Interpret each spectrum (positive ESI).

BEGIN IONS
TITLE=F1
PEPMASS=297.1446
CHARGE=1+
84.0451 14 C4H6NO+
91.0547 3
95.0497 2
119.0493 5 C8H7O+
130.0501 9 C5H8NO3+
138.0660 3
151.0754 100 C9H11O2+
168.1022 7 C9H14NO2+
234.1119 3
280.1175 9 C14H18NO5+ (loss of NH3)
297.1440 20 C14H21N2O5+ (precursor)
END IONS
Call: Ion formula C14H21N2O5+; adduct and structure open. Likely class: Carboxylic acids and derivatives. (p = 1.00). Collision energy 27.5.

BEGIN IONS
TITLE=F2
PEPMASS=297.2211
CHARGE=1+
71.0499 8 C4H7O+
81.0707 8 C6H9+
85.0654 12 C5H9O+
93.0704 13 C7H9+
95.0861 9 C7H11+
105.0705 11 C8H9+
107.0861 17 C8H11+
119.0859 7 C9H11+
133.1013 9 C10H13+
143.0856 7 C11H11+
145.1013 22 C11H13+
157.1015 11 C12H13+
159.1168 16 C12H15+
171.1171 11 C13H15+
173.1328 8 C13H17+
197.1326 9 C15H17+
213.1640 14 C16H21+ (loss of C5H8O)
223.1490 7 C17H19+ (loss of C4H10O)
227.1792 8 C17H23+ (loss of C4H6O)
253.1950 10 C19H25+ (loss of C2H4O)
279.2105 15 C21H27+ (loss of H2O)
297.2214 100 C21H29O+ (precursor)
END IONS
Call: Ion formula C21H29O+; adduct and structure open. Likely class: Steroids and steroid derivatives. (p = 1.00). Collision energy 27.5.
Ranked candidates: Alfaxalone, CC(=O)C1CCC2C3CCC4CC(O)CCC4(C)C3C(=O)CC12C as [M+H-2H2O]+: 0.18; CC(=O)C1CCC2C3=CC=C4C=CCCC4(C)C3CCC12C as [M+H]+: 0.10; 7-Dehydropregnenolone, CC(=O)C1CCC2C3=CC=C4CC(O)CCC4(C)C3CCC12C as [M+H-H2O]+: 0.09; CC(=O)C1CCC2C3=CC=C4CCCC(O)C4(C)C3CCC12C as [M+H-H2O]+: 0.05; something else: 0.58

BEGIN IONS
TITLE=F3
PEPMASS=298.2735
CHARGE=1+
55.0552 23 C4H7+
57.0708 43 C4H9+
67.0551 40 C5H7+
69.0706 52 C5H9+
71.0863 41 C5H11+
81.0706 88 C6H9+
83.0863 46 C6H11+
85.1017 31 C6H13+
93.0705 16 C7H9+
95.0860 100 C7H11+
97.1017 34 C7H13+
105.0703 7 C8H9+
109.1015 54 C8H13+
121.1014 18 C9H13+
123.1172 28 C9H15+
133.1013 17 C10H13+
137.1323 12 C10H17+
245.2262 25 C18H29+ (loss of 2 H2O + NH3)
263.2369 34 C18H31O+ (loss of H2O + NH3)
280.2350 12
281.2474 33 C18H33O2+ (loss of NH3)
298.2748 54 C18H36NO2+ (precursor)
END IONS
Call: Ion formula C18H36NO2+; adduct and structure open. (p = 1.00). Collision energy 27.5.

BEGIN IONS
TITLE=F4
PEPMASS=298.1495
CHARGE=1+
55.0551 5 C4H7+
57.0343 3
73.0655 4
85.0290 3
101.0602 100 C5H9O2+
119.0706 28 C5H11O3+
121.0651 2
166.0501 2
192.0290 3
280.0815 2
END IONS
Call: C11H24NO8+; most likely C11H20O8 as [M+NH4]+. No structure assigned. (p = 0.97). Collision energy 27.5.

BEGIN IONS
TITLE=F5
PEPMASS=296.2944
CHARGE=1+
55.0552 38 C4H7+
57.0709 88 C4H9+
67.0551 47 C5H7+
69.0706 79 C5H9+
71.0863 29 C5H11+
81.0706 81 C6H9+
83.0861 51 C6H11+
93.0704 41 C7H9+
95.0860 97 C7H11+
97.0652 22 C6H9O+
97.1016 34 C7H13+
107.0858 26 C8H11+
109.1015 48 C8H13+
111.0806 25 C7H11O+
121.1015 48 C9H13+
123.1169 28 C9H15+
127.1120 21 C8H15O+
135.1167 29 C10H15+
149.1328 20 C11H17+
261.2585 21 C19H33+ (loss of H2O + NH3)
279.2329 94
296.2950 100 C19H38NO+ (precursor)
END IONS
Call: Ion formula C19H38NO+; adduct and structure open. (p = 0.99). Collision energy 27.5.

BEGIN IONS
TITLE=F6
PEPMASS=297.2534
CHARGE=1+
57.0707 19 C4H9+
67.0550 34 C5H7+
69.0707 27 C5H9+
79.0549 29 C6H7+
81.0706 50 C6H9+
83.0862 26 C6H11+
93.0704 33 C7H9+
95.0862 35 C7H11+
107.0861 38 C8H11+
109.1017 23 C8H13+
119.0854 18 C9H11+
121.1013 86 C9H13+
133.1013 28 C10H13+
135.1169 41 C10H15+
145.1011 10 C11H13+
147.1168 27 C11H15+
149.1326 10 C11H17+
151.1117 19 C10H15O+
245.1908 11
263.2007 71
280.2279 100 C17H30NO2+ (loss of NH3)
297.2557 39 C17H33N2O2+ (precursor)
END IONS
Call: Best ion formula, uncertain: C17H33N2O2+. (p = 0.65). Collision energy 27.5.
Ranked candidates for C17H32N2O2 [M+H]+: heptadec-5-enediamide, NC(=O)CCCC=CCCCCCCCCCCC(N)=O: 0.44; something else: 0.56

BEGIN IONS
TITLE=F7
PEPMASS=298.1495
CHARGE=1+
55.0552 5 C4H7+
73.0656 4 C4H9O+
85.0290 3
101.0602 100 C5H9O2+
119.0706 30 C5H11O3+
152.0570 2
166.0725 5
END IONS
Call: C11H24NO8+; most likely C11H20O8 as [M+NH4]+. No structure assigned. (p = 0.98). Collision energy 27.5.

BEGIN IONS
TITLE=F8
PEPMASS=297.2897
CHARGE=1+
55.0552 8 C4H7+
57.0708 11 C4H9+
67.0551 10 C5H7+
69.0707 15 C5H9+
71.0862 5 C5H11+
81.0705 15 C6H9+
83.0863 12 C6H11+
88.0762 11 C4H10NO+
93.0703 5 C7H9+
95.0861 19 C7H11+
97.1019 10 C7H13+
102.0918 6 C5H12NO+
107.0858 4 C8H11+
109.1015 10 C8H13+
111.0804 4
121.1015 5 C9H13+
123.1170 6 C9H15+
133.1016 5 C10H13+
256.2632 89 C16H34NO+ (loss of C2H3N)
263.2364 4
280.2632 31 C18H34NO+ (loss of NH3)
297.2900 100 C18H37N2O+ (precursor)
END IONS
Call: C18H37N2O+ fits the precursor and fragments; [M+H]+ of C18H36N2O. Structure not assigned. Collision energy 27.5.

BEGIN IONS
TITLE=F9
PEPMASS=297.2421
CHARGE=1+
55.0552 25 C4H7+
57.0709 40 C4H9+
67.0550 54 C5H7+
69.0707 60 C5H9+
71.0863 40 C5H11+
79.0551 26 C6H7+
81.0706 89 C6H9+
83.0862 23 C6H11+
93.0704 41 C7H9+
95.0861 76 C7H11+
97.0655 19 C6H9O+
97.1016 32 C7H13+
107.0859 28 C8H11+
109.1017 32 C8H13+
121.1014 48 C9H13+
123.1170 14 C9H15+
135.1170 18 C10H15+
139.1118 20 C9H15O+
261.2206 22 C18H29O+ (loss of 2 H2O)
279.2316 100 C18H31O2+ (loss of H2O)
280.2355 27
297.2418 27 C18H33O3+ (precursor)
END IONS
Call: Ion formula C18H33O3+; adduct and structure open. Likely class: Fatty Acyls. (p = 1.00). Collision energy 27.5.

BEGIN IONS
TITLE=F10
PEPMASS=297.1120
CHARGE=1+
79.0549 3
81.0707 9 C6H9+
125.0602 6 C7H9O2+
153.0546 4
205.0649 21 C15H9O+ (loss of C3H8O3)
209.0964 3
222.0681 9
233.0596 37 C16H9O2+ (loss of C2H8O2)
234.0667 3
237.0911 36 C16H13O2+ (loss of C2H4O2)
250.0625 10 C16H10O3+•
254.0935 6
265.0858 100 C17H13O3+ (loss of CH4O)
267.0657 3
282.0881 9
297.1122 73 C18H17O4+ (precursor)
END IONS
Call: Ion formula C18H17O4+; adduct and structure open. (p = 1.00). Collision energy 27.5.

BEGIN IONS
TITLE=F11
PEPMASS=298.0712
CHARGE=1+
132.0813 1
195.0808 1 C14H11O+
223.0756 2 C15H11O2+ (loss of CHNO3)
224.0703 1 C14H10NO2+ (loss of C2H2O3)
252.0649 1 C15H10NO3+ (loss of CH2O2)
254.0815 2 C15H12NO3+ (loss of CO2)
255.1012 2
280.0602 10 C16H10NO4+ (loss of H2O)
298.0711 100 C16H12NO5+ (precursor)
END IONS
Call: Ion formula C16H12NO5+; adduct and structure open. (p = 0.95). Collision energy 27.5.
Ranked candidates for C16H11NO5 [M+H]+: CC1=NOC(=O)C1=Cc1ccc(-c2cccc(C(=O)O)c2)o1: 0.15; something else: 0.85

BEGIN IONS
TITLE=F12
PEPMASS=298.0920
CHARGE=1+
55.0552 6 C4H7+
61.0293 4
73.0657 3
85.0291 4 C4H5O2+
101.0602 100 C5H9O2+
103.0394 4
119.0705 25 C5H11O3+
148.0759 3
160.0394 4
162.0552 3
164.0343 3
166.0499 31 C8H8NO3+
174.0547 4
178.0499 22 C9H8NO3+
190.0496 7 C10H8NO3+
192.0294 4
202.0504 3
208.0607 4
216.0646 3
232.0602 4
280.0818 8 C13H14NO6+ (loss of H2O)
298.0923 22 C13H16NO7+ (precursor)
END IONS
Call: C13H16NO7+; most likely C13H15NO7 as [M+H]+. No structure assigned. (p = 0.84). Collision energy 27.5.
Ranked candidates for C13H15NO7 [M+H]+: O=C(O)CCCC(Nc1c(O)cccc1C(=O)O)C(=O)O: 0.06; O=C(O)CCCC(Nc1cc(C(=O)O)ccc1O)C(=O)O: 0.04; something else: 0.90

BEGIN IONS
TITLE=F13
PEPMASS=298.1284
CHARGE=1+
91.0548 2
93.0704 6 C7H9+
103.0546 3
121.0650 100 C8H9O+
176.0705 2
191.0940 40 C11H13NO2+•
192.1018 5 C11H14NO2+
226.1075 5 C11H16NO4+ (loss of C3H4O2)
270.0767 2
END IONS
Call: Best ion formula, uncertain: C14H20NO6+. (p = 0.81). Collision energy 27.5.

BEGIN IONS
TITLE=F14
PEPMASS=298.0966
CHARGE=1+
61.0115 4 C2H5S+
136.0618 100 C5H6N5+ protonated adenine
191.0945 3
298.0972 8 C11H16N5O3S+ (precursor)
END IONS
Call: C11H15N5O3S, seen as [M+H]+. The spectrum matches 5'-methylthioadenosine, CSCC1OC(n2cnc3c(N)ncnc32)C(O)C1O (MSI level 2). (Nucleosides, nucleotides, and analogues > 5-deoxyribonucleosides). Collision energy 27.5.

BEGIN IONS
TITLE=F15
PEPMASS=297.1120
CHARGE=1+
179.0854 4 C14H11+
181.1009 3 C14H13+
191.0856 13 C15H11+
194.0726 4
205.0649 8 C15H9O+ (loss of C3H8O3)
207.0805 18 C15H11O+ (loss of C3H6O3)
208.0887 4
209.0961 11 C15H13O+ (loss of C3H4O3)
219.0801 13 C16H11O+ (loss of C2H6O3)
222.0675 12 C15H10O2+•
233.0589 6 C16H9O2+ (loss of C2H8O2)
235.0749 7 C16H11O2+ (loss of C2H6O2)
236.0832 7 C16H12O2+•
237.0909 20 C16H13O2+ (loss of C2H4O2)
247.0750 5 C17H11O2+ (loss of CH6O2)
250.0626 4
255.1016 3 C16H15O3+ (loss of C2H2O)
264.0778 4
265.0858 57 C17H13O3+ (loss of CH4O)
267.0651 6 C16H11O4+ (loss of C2H6)
282.0884 49 C17H14O4+•
297.1120 100 C18H17O4+ (precursor)
END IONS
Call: Ion formula C18H17O4+; adduct and structure open. (p = 0.99). Collision energy 27.5.

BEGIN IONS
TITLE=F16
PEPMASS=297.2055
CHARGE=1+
55.0552 19 C4H7+
57.0708 42 C4H9+
67.0551 36 C5H7+
69.0707 44 C5H9+
71.0864 27 C5H11+
81.0706 61 C6H9+
83.0861 21 C6H11+
93.0703 29 C7H9+
95.0860 46 C7H11+
107.0858 28 C8H11+
109.1015 28 C8H13+
111.0443 36 C6H7O2+
121.1013 29 C9H13+
123.1172 20 C9H15+
125.0594 23 C7H9O2+
135.1169 20 C10H15+
163.1118 18 C11H15O+
233.1903 19 C16H25O+ (loss of CH2O2 + H2O)
251.2002 47 C16H27O2+ (loss of CH2O2)
279.1957 100 C17H27O3+ (loss of H2O)
280.2347 46
297.2076 34 C17H29O4+ (precursor)
END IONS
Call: Ion formula C17H29O4+; adduct and structure open. (p = 0.92). Collision energy 27.5.

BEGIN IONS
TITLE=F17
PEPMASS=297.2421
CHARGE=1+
55.0552 12 C4H7+
57.0709 33 C4H9+
67.0551 34 C5H7+
69.0707 13 C5H9+
79.0549 14 C6H7+
81.0706 30 C6H9+
83.0864 7 C6H11+
85.1019 100 C6H13+
91.0547 16 C7H7+
93.0703 18 C7H9+
95.0859 28 C7H11+
107.0862 7 C8H11+
109.1015 17 C8H13+
113.0965 96 C7H13O+
133.1013 50 C10H13+
149.1327 30 C11H17+
151.1115 6 C10H15O+
167.1437 8 C11H19O+
243.2121 6
261.2213 19 C18H29O+ (loss of 2 H2O)
279.2316 99 C18H31O2+ (loss of H2O)
297.2406 25 C18H33O3+ (precursor)
END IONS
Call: Ion formula C18H33O3+; adduct and structure open. Likely class: Fatty Acyls. (p = 1.00). Collision energy 27.5.

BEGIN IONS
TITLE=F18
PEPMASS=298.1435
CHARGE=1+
66.9805 1
191.0939 3 C11H13NO2+•
255.1255 1
257.7287 1
266.0899 1
268.1002 1
282.1102 1
283.0927 1
283.1201 22 C17H17NO3+•
298.1435 100 C18H20NO3+ (precursor)
END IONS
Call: Ion formula C18H20NO3+; adduct and structure open. (p = 1.00). Collision energy 27.5.
Ranked candidates: COc1cc2c(cc1O)C(Cc1ccc(O)cc1)=[N+](C)CC2 as [M]+: 0.30; 4-[(6,7-dimethoxy-3,4-dihydroisoquinolin-1-yl)methyl]phenol, COc1cc2c(cc1OC)C(Cc1ccc(O)cc1)=NCC2 as [M+H]+: 0.05; COc1ccc(CC2=NCCc3cc(OC)c(O)cc32)cc1 as [M+H]+ (in silico): 0.04; COc1ccc(CC2=NCCc3cc(O)c(OC)cc32)cc1 as [M+H]+: 0.04; something else: 0.57

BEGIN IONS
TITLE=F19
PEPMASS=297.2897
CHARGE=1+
55.0551 7 C4H7+
57.0709 7 C4H9+
67.0551 10 C5H7+
69.0706 18 C5H9+
71.0862 5 C5H11+
81.0706 21 C6H9+
83.0862 15 C6H11+
88.0762 5 C4H10NO+
95.0859 20 C7H11+
97.1017 10 C7H13+
109.1014 13 C8H13+
114.0916 4 C6H12NO+
121.1012 5 C9H13+
123.1169 6 C9H15+
133.1015 6 C10H13+
142.1595 6 C9H20N+
147.1170 5 C11H15+
154.1223 5 C9H16NO+
256.2632 53 C16H34NO+ (loss of C2H3N)
263.2368 6
280.2633 32 C18H34NO+ (loss of NH3)
297.2899 100 C18H37N2O+ (precursor)
END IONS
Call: C18H37N2O+ fits the precursor and fragments; [M+H]+ of C18H36N2O. Structure not assigned. Collision energy 27.5.

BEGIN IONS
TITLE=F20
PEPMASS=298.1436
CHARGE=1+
107.0495 3
121.0650 14 C8H9O+
176.0705 5 C10H10NO2+
177.0788 4
178.0859 2
191.0940 100 C11H13NO2+•
192.1018 10 C11H14NO2+
254.0815 3
270.0757 3
298.1433 20 C18H20NO3+ (precursor)
END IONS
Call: C18H20NO3+; most likely C18H20NO3 as [M]+. No structure assigned. (p = 0.75). Collision energy 27.5.
Ranked candidates for C18H20NO3 [M]+: C[N+]1(C)C=Cc2cc(O)c(O)cc2C1Cc1ccc(O)cc1: 0.50; something else: 0.50

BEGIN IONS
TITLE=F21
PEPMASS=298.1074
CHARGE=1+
121.0652 1 C8H9O+
238.0859 4 C15H12NO2+ (loss of C2H4O2)
266.0822 3 C16H12NO3+ (loss of CH4O)
283.0836 1 C16H13NO4+•
298.1074 100 C17H16NO4+ (precursor)
END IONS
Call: Ion formula C17H16NO4+; adduct and structure open. (p = 0.96). Collision energy 27.5.

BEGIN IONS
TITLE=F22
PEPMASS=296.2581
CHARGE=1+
55.0552 19 C4H7+
57.0708 48 C4H9+
67.0551 61 C5H7+
69.0708 54 C5H9+
71.0864 41 C5H11+
79.0550 27 C6H7+
81.0706 89 C6H9+
83.0862 28 C6H11+
93.0704 36 C7H9+
95.0860 57 C7H11+
97.1016 17 C7H13+
107.0858 31 C8H11+
109.1014 26 C8H13+
121.1013 36 C9H13+
123.1172 25 C9H15+
135.1170 32 C10H15+
141.1272 23 C9H17O+
153.1276 26 C10H17O+
251.2372 17 C17H31O+ (loss of CH3NO)
261.2195 29
279.2318 100 C18H31O2+ (loss of NH3)
296.2579 73 C18H34NO2+ (precursor)
END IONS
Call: Ion formula C18H34NO2+; adduct and structure open. (p = 1.00). Collision energy 27.5.

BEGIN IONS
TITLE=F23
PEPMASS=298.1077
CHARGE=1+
58.0661 1 C3H8N+
238.0861 5 C15H12NO2+ (loss of C2H4O2)
266.0812 4 C16H12NO3+ (loss of CH4O)
267.0888 1 C16H13NO3+•
268.0964 1 C16H14NO3+ (loss of CH2O)
283.0909 2
283.1209 2
298.1074 100 C17H16NO4+ (precursor)
END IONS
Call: Ion formula C17H16NO4+; adduct and structure open. (p = 0.96). Collision energy 27.5.

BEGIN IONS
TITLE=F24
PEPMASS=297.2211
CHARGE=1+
67.0550 9 C5H7+
81.0707 12 C6H9+
85.0653 9 C5H9O+
93.0704 16 C7H9+
95.0860 17 C7H11+
105.0702 11 C8H9+
107.0862 17 C8H11+
109.1017 11 C8H13+
119.0858 7 C9H11+
121.1014 8 C9H13+
131.0855 9 C10H11+
145.1011 19 C11H13+
157.1013 13 C12H13+
159.1166 17 C12H15+
171.1166 8 C13H15+
197.1331 8 C15H17+
213.1632 12 C16H21+ (loss of C5H8O)
227.1797 11 C17H23+ (loss of C4H6O)
239.1795 10 C18H23+ (loss of C3H6O)
253.1948 13 C19H25+ (loss of C2H4O)
279.2108 11 C21H27+ (loss of H2O)
297.2214 100 C21H29O+ (precursor)
END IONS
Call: Ion formula C21H29O+; adduct and structure open. Likely class: Steroids and steroid derivatives. (p = 1.00). Collision energy 27.5.
Ranked candidates: Alfaxalone, CC(=O)C1CCC2C3CCC4CC(O)CCC4(C)C3C(=O)CC12C as [M+H-2H2O]+: 0.18; CC(=O)C1CCC2C3=CC=C4C=CCCC4(C)C3CCC12C as [M+H]+: 0.10; 7-Dehydropregnenolone, CC(=O)C1CCC2C3=CC=C4CC(O)CCC4(C)C3CCC12C as [M+H-H2O]+: 0.09; CC(=O)C1CCC2C3=CC=C4CCCC(O)C4(C)C3CCC12C as [M+H-H2O]+: 0.05; something else: 0.58

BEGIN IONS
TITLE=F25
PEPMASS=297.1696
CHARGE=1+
57.0344 18 C3H5O+
67.0551 53 C5H7+
79.0549 29 C6H7+
81.0341 53 C5H5O+
81.0706 84 C6H9+
91.0549 29 C7H7+
93.0705 45 C7H9+
95.0498 22 C6H7O+
95.0861 57 C7H11+
107.0496 42 C7H7O+
107.0860 27 C8H11+
117.0701 18 C9H9+
123.0809 40 C8H11O+
131.0856 18 C10H11+
135.1169 34 C10H15+
145.0650 27 C10H9O+
159.1171 30 C12H15+
187.1116 20 C13H15O+
241.1433 37 C13H21O4+ (loss of C3H4O)
265.0863 33
279.1589 39 C16H23O4+ (loss of H2O)
297.1699 100 C16H25O5+ (precursor)
END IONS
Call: Ion formula C16H25O5+; adduct and structure open. (p = 0.98). Collision energy 27.5.

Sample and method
Species named by the depositors: Coptis chinensis
Instrument: Q Exactive
Project: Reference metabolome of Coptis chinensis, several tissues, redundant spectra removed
